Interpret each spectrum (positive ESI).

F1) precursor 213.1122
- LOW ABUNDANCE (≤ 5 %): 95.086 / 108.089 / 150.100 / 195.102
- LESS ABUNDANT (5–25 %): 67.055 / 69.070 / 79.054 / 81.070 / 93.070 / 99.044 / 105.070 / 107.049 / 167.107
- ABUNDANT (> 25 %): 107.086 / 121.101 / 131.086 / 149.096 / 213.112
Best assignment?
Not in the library, but it fragments like FA 12:2;O2 offset by -16.0313 = -CH4. That gives C11H16O4 ([M+H]+). The link is tentative. Retention 2.9 min.
Peaks:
67.055 C5H7+
69.070 C5H9+
79.054 C6H7+
81.070 C6H9+
93.070 C7H9+
95.086 C7H11+
105.070 C8H9+
107.049 C7H7O+
107.086 C8H11+
131.086 C10H11+ (CH6O4 lost)
149.096 C10H13O+ (CH2O2 + H2O lost)
167.107 C10H15O2+ (CH2O2 lost)
213.112 C11H17O4+ (precursor)

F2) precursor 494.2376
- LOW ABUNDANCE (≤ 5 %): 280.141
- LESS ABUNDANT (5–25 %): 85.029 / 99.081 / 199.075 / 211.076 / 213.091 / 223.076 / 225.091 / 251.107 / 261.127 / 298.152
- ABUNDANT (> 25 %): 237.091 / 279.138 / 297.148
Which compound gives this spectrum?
Likely formula C25H32O9 ([M+NH4]+, ion C25H36NO9+). Retention 2.9 min.
Peaks:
85.029 C4H5O2+
99.081 C6H11O+
199.075 C13H11O2+
211.076 C14H11O2+
213.091 C14H13O2+
223.076 C15H11O2+
225.091 C15H13O2+
237.091 C16H13O2+
251.107 C17H15O2+
261.127 C19H17O+
297.148 C19H21O3+

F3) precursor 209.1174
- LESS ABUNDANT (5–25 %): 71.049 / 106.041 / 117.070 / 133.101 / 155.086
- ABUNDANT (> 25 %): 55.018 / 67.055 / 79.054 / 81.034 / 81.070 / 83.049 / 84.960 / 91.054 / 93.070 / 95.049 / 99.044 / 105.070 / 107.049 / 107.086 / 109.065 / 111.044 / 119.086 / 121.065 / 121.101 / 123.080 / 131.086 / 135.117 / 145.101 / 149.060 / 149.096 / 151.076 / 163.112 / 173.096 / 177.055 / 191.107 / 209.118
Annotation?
Composition C12H17O3+; not identified further. Retention 2.8 min.
Peaks:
55.018 C3H3O+
67.055 C5H7+
71.049 C4H7O+
79.054 C6H7+
81.034 C5H5O+
81.070 C6H9+
83.049 C5H7O+
91.054 C7H7+
93.070 C7H9+
95.049 C6H7O+
99.044 C5H7O2+
105.070 C8H9+
106.041 C7H6O+•
107.049 C7H7O+
107.086 C8H11+
109.065 C7H9O+
111.044 C6H7O2+ (C6H10O lost)
117.070 C9H9+ (C3H8O3 lost)
119.086 C9H11+ (C3H6O3 lost)
121.065 C8H9O+ (C4H8O2 lost)
131.086 C10H11+ (C2H6O3 lost)
135.117 C10H15+ (C2H2O3 lost)
145.101 C11H13+ (CH2O2 + H2O lost)
149.060 C9H9O2+ (C3H8O lost)
149.096 C10H13O+ (C2H4O2 lost)
151.076 C9H11O2+ (C3H6O lost)
155.086 C12H11+ (3 H2O lost)
163.112 C11H15O+ (CH2O2 lost)
173.096 C12H13O+ (2 H2O lost)
191.107 C12H15O2+ (H2O lost)
209.118 C12H17O3+ (precursor)

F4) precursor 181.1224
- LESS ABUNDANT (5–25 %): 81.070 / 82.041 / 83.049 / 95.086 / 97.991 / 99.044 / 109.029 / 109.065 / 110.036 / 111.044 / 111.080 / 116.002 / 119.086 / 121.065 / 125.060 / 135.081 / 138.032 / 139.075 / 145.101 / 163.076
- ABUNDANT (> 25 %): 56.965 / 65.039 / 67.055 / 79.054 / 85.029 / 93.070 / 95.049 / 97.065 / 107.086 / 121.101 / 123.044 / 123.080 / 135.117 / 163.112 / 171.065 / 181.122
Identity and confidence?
Composition C11H17O2+; not identified further. Retention 2.9 min.
Peaks:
65.039 C5H5+
67.055 C5H7+
79.054 C6H7+
81.070 C6H9+
83.049 C5H7O+ (C6H10O lost)
85.029 C4H5O2+ (C7H12 lost)
93.070 C7H9+ (C4H8O2 lost)
95.049 C6H7O+ (C5H10O lost)
95.086 C7H11+ (C4H6O2 lost)
97.065 C6H9O+ (C5H8O lost)
99.044 C5H7O2+ (C6H10 lost)
107.086 C8H11+ (C3H6O2 lost)
109.029 C6H5O2+ (C5H12 lost)
109.065 C7H9O+ (C4H8O lost)
110.036 C6H6O2+•
111.044 C6H7O2+ (C5H10 lost)
111.080 C7H11O+ (C4H6O lost)
119.086 C9H11+ (C2H6O2 lost)
121.065 C8H9O+ (C3H8O lost)
123.044 C7H7O2+ (C4H10 lost)
125.060 C7H9O2+ (C4H8 lost)
135.117 C10H15+ (CH2O2 lost)
139.075 C8H11O2+ (C3H6 lost)
145.101 C11H13+ (2 H2O lost)
163.112 C11H15O+ (H2O lost)
181.122 C11H17O2+ (precursor)

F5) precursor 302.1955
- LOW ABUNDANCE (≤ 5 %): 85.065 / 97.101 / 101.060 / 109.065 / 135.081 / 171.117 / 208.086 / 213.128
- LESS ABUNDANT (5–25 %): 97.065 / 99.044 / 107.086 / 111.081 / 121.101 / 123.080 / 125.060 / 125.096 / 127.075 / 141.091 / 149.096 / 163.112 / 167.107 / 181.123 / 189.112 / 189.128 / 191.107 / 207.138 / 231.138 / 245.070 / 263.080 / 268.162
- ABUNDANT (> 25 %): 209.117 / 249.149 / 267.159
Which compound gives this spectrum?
Composition C15H28NO5+; not identified further. Retention 2.8 min.
Peaks:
85.065 C5H9O+
97.065 C6H9O+
97.101 C7H13+
99.044 C5H7O2+
101.060 C5H9O2+
107.086 C8H11+
109.065 C7H9O+
111.081 C7H11O+
125.060 C7H9O2+
127.075 C7H11O2+
141.091 C8H13O2+
149.096 C10H13O+
163.112 C11H15O+
167.107 C10H15O2+
171.117 C13H15+
181.123 C11H17O2+
189.112 C9H17O4+
189.128 C13H17O+
191.107 C12H15O2+
207.138 C13H19O2+ (C2H9NO3 lost)
209.117 C12H17O3+ (C3H11NO2 lost)
213.128 C15H17O+ (H11NO4 lost)
231.138 C15H19O2+ (H9NO3 lost)
249.149 C15H21O3+ (2 H2O + NH3 lost)
267.159 C15H23O4+ (H2O + NH3 lost)

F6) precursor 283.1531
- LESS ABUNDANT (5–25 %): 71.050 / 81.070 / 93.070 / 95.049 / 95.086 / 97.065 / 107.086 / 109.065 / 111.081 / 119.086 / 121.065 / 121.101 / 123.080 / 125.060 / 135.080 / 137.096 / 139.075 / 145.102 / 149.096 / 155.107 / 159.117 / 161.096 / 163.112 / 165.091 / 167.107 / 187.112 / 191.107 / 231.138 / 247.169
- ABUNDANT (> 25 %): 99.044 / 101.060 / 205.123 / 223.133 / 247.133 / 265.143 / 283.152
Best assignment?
No confident match or formula. Retention 3.0 min.

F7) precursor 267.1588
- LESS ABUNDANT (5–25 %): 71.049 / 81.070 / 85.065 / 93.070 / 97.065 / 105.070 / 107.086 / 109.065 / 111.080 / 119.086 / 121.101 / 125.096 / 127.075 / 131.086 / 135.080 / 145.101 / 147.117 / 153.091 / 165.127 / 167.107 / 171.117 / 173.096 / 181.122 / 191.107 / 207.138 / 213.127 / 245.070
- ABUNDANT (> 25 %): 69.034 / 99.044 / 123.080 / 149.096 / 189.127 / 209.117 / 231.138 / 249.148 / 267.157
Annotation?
No annotation. Retention 2.8 min.

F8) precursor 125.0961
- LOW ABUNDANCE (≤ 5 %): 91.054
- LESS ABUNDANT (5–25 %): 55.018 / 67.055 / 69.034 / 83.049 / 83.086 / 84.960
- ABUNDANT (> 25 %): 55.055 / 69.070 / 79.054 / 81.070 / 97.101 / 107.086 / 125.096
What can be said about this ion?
Composition C8H13O+; not identified further. Retention 2.8 min.
Peaks:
55.018 C3H3O+ (C5H10 lost)
55.055 C4H7+ (C4H6O lost)
67.055 C5H7+ (C3H6O lost)
69.034 C4H5O+ (C4H8 lost)
69.070 C5H9+ (C3H4O lost)
79.054 C6H7+ (C2H6O lost)
81.070 C6H9+ (C2H4O lost)
83.049 C5H7O+ (C3H6 lost)
83.086 C6H11+ (C2H2O lost)
91.054 C7H7+ (CH6O lost)
97.101 C7H13+ (CO lost)
107.086 C8H11+ (H2O lost)

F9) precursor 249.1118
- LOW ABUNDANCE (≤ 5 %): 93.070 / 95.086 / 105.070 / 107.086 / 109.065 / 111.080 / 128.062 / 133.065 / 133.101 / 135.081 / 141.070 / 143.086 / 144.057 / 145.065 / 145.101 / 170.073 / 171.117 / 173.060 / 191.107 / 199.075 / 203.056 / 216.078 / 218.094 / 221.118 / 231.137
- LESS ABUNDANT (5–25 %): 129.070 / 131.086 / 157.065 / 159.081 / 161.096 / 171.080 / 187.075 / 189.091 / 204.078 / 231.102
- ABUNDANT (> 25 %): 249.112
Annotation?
Composition C14H17O4+; not identified further. Retention 2.9 min.
Peaks:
93.070 C7H9+
95.086 C7H11+
105.070 C8H9+
107.086 C8H11+
109.065 C7H9O+
111.080 C7H11O+
128.062 C10H8+•
129.070 C10H9+
131.086 C10H11+
133.065 C9H9O+
141.070 C11H9+
143.086 C11H11+
144.057 C10H8O+•
145.065 C10H9O+
145.101 C11H13+
157.065 C11H9O+ (C3H8O3 lost)
159.081 C11H11O+ (C3H6O3 lost)
161.096 C11H13O+ (C3H4O3 lost)
170.073 C12H10O+•
171.080 C12H11O+ (C2H6O3 lost)
171.117 C13H15+ (CH2O4 lost)
173.060 C11H9O2+ (C3H8O2 lost)
187.075 C12H11O2+ (C2H6O2 lost)
189.091 C12H13O2+ (C2H4O2 lost)
191.107 C12H15O2+ (C2H2O2 lost)
199.075 C13H11O2+ (CH6O2 lost)
204.078 C12H12O3+•
216.078 C13H12O3+•
221.118 C13H17O3+ (CO lost)
231.102 C14H15O3+ (H2O lost)
249.112 C14H17O4+ (precursor)

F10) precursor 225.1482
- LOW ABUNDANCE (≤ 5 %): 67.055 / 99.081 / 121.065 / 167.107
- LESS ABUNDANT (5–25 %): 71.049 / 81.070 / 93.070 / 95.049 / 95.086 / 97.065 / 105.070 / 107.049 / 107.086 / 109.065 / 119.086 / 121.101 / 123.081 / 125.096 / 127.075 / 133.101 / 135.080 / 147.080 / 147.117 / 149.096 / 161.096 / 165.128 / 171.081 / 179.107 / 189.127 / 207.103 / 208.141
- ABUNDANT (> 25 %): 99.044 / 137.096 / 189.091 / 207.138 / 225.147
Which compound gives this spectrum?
Likely formula C13H20O3 ([M+H]+, ion C13H21O3+). Retention 2.8 min.
Peaks:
67.055 C5H7+
71.049 C4H7O+
81.070 C6H9+
93.070 C7H9+
95.049 C6H7O+
95.086 C7H11+
97.065 C6H9O+
99.044 C5H7O2+
99.081 C6H11O+
105.070 C8H9+
107.049 C7H7O+
107.086 C8H11+
109.065 C7H9O+
119.086 C9H11+
121.065 C8H9O+
127.075 C7H11O2+ (C6H10O lost)
137.096 C9H13O+ (C4H8O2 lost)
147.080 C10H11O+ (C3H10O2 lost)
147.117 C11H15+ (C2H6O3 lost)
149.096 C10H13O+ (C3H8O2 lost)
161.096 C11H13O+ (C2H8O2 lost)
165.128 C11H17O+ (C2H4O2 lost)
167.107 C10H15O2+ (C3H6O lost)
179.107 C11H15O2+ (C2H6O lost)
189.127 C13H17O+ (2 H2O lost)
207.138 C13H19O2+ (H2O lost)
225.147 C13H21O3+ (precursor)

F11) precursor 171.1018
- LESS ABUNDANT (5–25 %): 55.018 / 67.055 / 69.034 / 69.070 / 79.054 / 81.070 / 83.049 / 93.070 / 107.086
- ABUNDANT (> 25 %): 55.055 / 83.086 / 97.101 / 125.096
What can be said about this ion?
Composition C9H15O3+; not identified further. Retention 2.8 min.
Peaks:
55.018 C3H3O+
55.055 C4H7+
67.055 C5H7+
69.034 C4H5O+
69.070 C5H9+
79.054 C6H7+ (C3H8O3 lost)
81.070 C6H9+ (C3H6O3 lost)
83.049 C5H7O+ (C4H8O2 lost)
83.086 C6H11+ (C3H4O3 lost)
93.070 C7H9+ (C2H6O3 lost)
97.101 C7H13+ (C2H2O3 lost)
107.086 C8H11+ (CH2O2 + H2O lost)

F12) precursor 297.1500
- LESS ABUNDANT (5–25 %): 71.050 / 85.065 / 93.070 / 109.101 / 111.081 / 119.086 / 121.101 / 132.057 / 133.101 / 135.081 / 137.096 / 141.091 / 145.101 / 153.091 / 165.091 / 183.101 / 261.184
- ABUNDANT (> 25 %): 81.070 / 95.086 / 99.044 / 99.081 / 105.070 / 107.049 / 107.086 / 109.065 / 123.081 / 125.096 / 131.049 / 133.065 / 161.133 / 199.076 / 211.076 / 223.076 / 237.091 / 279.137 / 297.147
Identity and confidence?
Likely formula C19H20O3 ([M+H]+, ion C19H21O3+). Retention 3.0 min.
Peaks:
71.050 C4H7O+
81.070 C6H9+
85.065 C5H9O+
93.070 C7H9+
95.086 C7H11+
99.044 C5H7O2+
99.081 C6H11O+
105.070 C8H9+
107.049 C7H7O+
107.086 C8H11+
109.065 C7H9O+
109.101 C8H13+
111.081 C7H11O+
119.086 C9H11+
131.049 C9H7O+
132.057 C9H8O+•
133.065 C9H9O+
137.096 C9H13O+
141.091 C8H13O2+
145.101 C11H13+
153.091 C9H13O2+
161.133 C12H17+
165.091 C10H13O2+
183.101 C10H15O3+
199.076 C13H11O2+ (C6H10O lost)
211.076 C14H11O2+ (C5H10O lost)
223.076 C15H11O2+ (C4H10O lost)
237.091 C16H13O2+ (C3H8O lost)
279.137 C19H19O2+ (H2O lost)
297.147 C19H21O3+ (precursor)

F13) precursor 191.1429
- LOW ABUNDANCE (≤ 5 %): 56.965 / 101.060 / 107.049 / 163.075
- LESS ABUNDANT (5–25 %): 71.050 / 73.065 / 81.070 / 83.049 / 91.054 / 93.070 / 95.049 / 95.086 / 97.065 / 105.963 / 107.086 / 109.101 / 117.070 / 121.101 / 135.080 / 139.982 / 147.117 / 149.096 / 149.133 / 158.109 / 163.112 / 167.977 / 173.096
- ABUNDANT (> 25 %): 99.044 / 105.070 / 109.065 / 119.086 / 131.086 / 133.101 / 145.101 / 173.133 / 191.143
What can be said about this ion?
Composition C13H19O+; not identified further. Retention 2.9 min.
Peaks:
71.050 C4H7O+
73.065 C4H9O+
81.070 C6H9+
83.049 C5H7O+
91.054 C7H7+
93.070 C7H9+ (C6H10O lost)
95.049 C6H7O+ (C7H12 lost)
95.086 C7H11+ (C6H8O lost)
97.065 C6H9O+ (C7H10 lost)
105.070 C8H9+ (C5H10O lost)
107.049 C7H7O+ (C6H12 lost)
107.086 C8H11+ (C5H8O lost)
109.065 C7H9O+ (C6H10 lost)
109.101 C8H13+ (C5H6O lost)
117.070 C9H9+ (C4H10O lost)
119.086 C9H11+ (C4H8O lost)
131.086 C10H11+ (C3H8O lost)
145.101 C11H13+ (C2H6O lost)
147.117 C11H15+ (C2H4O lost)
149.096 C10H13O+ (C3H6 lost)
149.133 C11H17+ (C2H2O lost)
163.112 C11H15O+ (C2H4 lost)
173.133 C13H17+ (H2O lost)
191.143 C13H19O+ (precursor)

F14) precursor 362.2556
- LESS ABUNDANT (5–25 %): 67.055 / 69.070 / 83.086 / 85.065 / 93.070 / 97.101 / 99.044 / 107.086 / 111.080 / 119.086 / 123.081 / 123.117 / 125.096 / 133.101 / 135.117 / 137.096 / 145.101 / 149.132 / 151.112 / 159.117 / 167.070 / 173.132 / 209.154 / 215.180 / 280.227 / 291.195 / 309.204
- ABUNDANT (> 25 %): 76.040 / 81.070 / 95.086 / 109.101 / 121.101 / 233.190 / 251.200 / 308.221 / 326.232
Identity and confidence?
Likely formula C18H35NO6 ([M+H]+, ion C18H36NO6+). Retention 2.8 min.
Candidates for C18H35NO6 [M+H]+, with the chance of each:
O=C(O)CNC(=O)CCCCCCCC(O)C(O)CCCCCCO (in silico) (13%)
something else (87%)
Peaks:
67.055 C5H7+
69.070 C5H9+
76.040 C2H6NO2+
81.070 C6H9+
83.086 C6H11+
85.065 C5H9O+
93.070 C7H9+
95.086 C7H11+
97.101 C7H13+
99.044 C5H7O2+
107.086 C8H11+
109.101 C8H13+
111.080 C7H11O+
119.086 C9H11+
123.117 C9H15+
135.117 C10H15+
137.096 C9H13O+
145.101 C11H13+
149.132 C11H17+
151.112 C10H15O+
159.117 C12H15+
167.070 C9H11O3+
173.132 C13H17+
215.180 C16H23+
233.190 C16H25O+
251.200 C16H27O2+
280.227 C17H30NO2+ (CH6O4 lost)
291.195 C18H27O3+ (H9NO3 lost)
308.221 C18H30NO3+ (3 H2O lost)
326.232 C18H32NO4+ (2 H2O lost)

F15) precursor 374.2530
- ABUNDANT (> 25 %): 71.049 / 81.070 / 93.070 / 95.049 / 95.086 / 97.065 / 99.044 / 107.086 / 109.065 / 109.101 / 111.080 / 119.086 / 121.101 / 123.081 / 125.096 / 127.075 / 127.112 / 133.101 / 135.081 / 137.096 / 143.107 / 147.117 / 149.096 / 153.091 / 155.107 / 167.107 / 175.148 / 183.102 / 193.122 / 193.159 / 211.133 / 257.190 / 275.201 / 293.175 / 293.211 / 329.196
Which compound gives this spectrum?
Likely formula C19H32O6 ([M+NH4]+, ion C19H36NO6+). Retention 2.9 min.
Peaks:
71.049 C4H7O+
81.070 C6H9+
93.070 C7H9+
95.049 C6H7O+
95.086 C7H11+
97.065 C6H9O+
99.044 C5H7O2+
107.086 C8H11+
109.065 C7H9O+
109.101 C8H13+
111.080 C7H11O+
119.086 C9H11+
127.075 C7H11O2+
127.112 C8H15O+
137.096 C9H13O+
143.107 C8H15O2+
147.117 C11H15+
149.096 C10H13O+
153.091 C9H13O2+
155.107 C9H15O2+
167.107 C10H15O2+
175.148 C13H19+
183.102 C10H15O3+
193.122 C12H17O2+
193.159 C13H21O+
211.133 C12H19O3+
257.190 C18H25O+
275.201 C18H27O2+ (CH9NO4 lost)
293.175 C17H25O4+ (C2H11NO2 lost)
293.211 C18H29O3+ (CH7NO3 lost)
329.196 C17H29O6+ (C2H7N lost)

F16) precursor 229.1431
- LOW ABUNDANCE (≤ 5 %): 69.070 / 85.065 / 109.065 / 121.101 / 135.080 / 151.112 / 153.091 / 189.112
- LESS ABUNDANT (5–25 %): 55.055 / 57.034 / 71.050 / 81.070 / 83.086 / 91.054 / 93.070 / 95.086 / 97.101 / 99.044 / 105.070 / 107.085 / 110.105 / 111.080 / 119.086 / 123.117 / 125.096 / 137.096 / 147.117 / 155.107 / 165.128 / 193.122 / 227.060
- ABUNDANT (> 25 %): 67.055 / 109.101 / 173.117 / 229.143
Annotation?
Likely formula C12H20O4 ([M+H]+, ion C12H21O4+). Retention 2.7 min.
Peaks:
55.055 C4H7+
57.034 C3H5O+
67.055 C5H7+
69.070 C5H9+
71.050 C4H7O+
81.070 C6H9+
83.086 C6H11+
85.065 C5H9O+
91.054 C7H7+
93.070 C7H9+
95.086 C7H11+
97.101 C7H13+
99.044 C5H7O2+
105.070 C8H9+
107.085 C8H11+
109.065 C7H9O+
109.101 C8H13+
111.080 C7H11O+
119.086 C9H11+
123.117 C9H15+
137.096 C9H13O+ (C3H8O3 lost)
147.117 C11H15+ (CH6O4 lost)
151.112 C10H15O+ (C2H6O3 lost)
153.091 C9H13O2+ (C3H8O2 lost)
155.107 C9H15O2+ (C3H6O2 lost)
165.128 C11H17O+ (CH2O2 + H2O lost)
173.117 C9H17O3+ (C3H4O lost)
189.112 C9H17O4+ (C3H4 lost)
193.122 C12H17O2+ (2 H2O lost)
229.143 C12H21O4+ (precursor)

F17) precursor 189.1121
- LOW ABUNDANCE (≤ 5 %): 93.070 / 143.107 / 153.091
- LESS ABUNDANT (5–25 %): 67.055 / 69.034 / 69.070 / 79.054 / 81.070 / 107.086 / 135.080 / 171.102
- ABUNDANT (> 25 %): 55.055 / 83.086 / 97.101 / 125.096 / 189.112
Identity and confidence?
Composition C9H17O4+; not identified further. Retention 2.8 min.
Peaks:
55.055 C4H7+
67.055 C5H7+
69.034 C4H5O+
69.070 C5H9+
79.054 C6H7+
81.070 C6H9+
83.086 C6H11+
93.070 C7H9+ (C2H8O4 lost)
97.101 C7H13+ (C2H4O4 lost)
107.086 C8H11+ (CH6O4 lost)
143.107 C8H15O2+ (CH2O2 lost)
153.091 C9H13O2+ (2 H2O lost)
171.102 C9H15O3+ (H2O lost)
189.112 C9H17O4+ (precursor)

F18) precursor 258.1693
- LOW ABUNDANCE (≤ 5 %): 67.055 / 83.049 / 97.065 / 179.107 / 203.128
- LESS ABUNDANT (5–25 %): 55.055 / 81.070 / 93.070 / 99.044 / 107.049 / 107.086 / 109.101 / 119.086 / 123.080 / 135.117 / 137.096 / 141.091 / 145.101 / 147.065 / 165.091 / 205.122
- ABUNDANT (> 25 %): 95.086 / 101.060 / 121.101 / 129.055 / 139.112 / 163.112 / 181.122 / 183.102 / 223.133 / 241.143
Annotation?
Composition C13H24NO4+; not identified further. Retention 2.9 min.
Peaks:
55.055 C4H7+
67.055 C5H7+
81.070 C6H9+
83.049 C5H7O+
93.070 C7H9+
95.086 C7H11+
97.065 C6H9O+
99.044 C5H7O2+
101.060 C5H9O2+
107.049 C7H7O+
107.086 C8H11+
109.101 C8H13+
119.086 C9H11+
129.055 C6H9O3+
135.117 C10H15+
137.096 C9H13O+
139.112 C9H15O+
141.091 C8H13O2+
145.101 C11H13+
147.065 C6H11O4+
163.112 C11H15O+ (C2H9NO3 lost)
165.091 C10H13O2+ (C3H11NO2 lost)
179.107 C11H15O2+ (C2H9NO2 lost)
181.122 C11H17O2+ (C2H7NO2 lost)
183.102 C10H15O3+ (C3H9NO lost)
203.128 C10H19O4+ (C3H5N lost)
205.122 C13H17O2+ (2 H2O + NH3 lost)
223.133 C13H19O3+ (H2O + NH3 lost)
241.143 C13H21O4+ (NH3 lost)

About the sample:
Sample origin: Homo sapiens
MS platform: Q Exactive
Preparation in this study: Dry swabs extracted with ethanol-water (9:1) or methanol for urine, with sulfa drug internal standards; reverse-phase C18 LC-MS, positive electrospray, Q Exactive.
Method: C18 positive ESI, Q Exactive
Clinical group: healthy
Extract: ethanol-water (9:1)
Material: nasal cavity
Dataset: Amerindians UrbanizationGradient
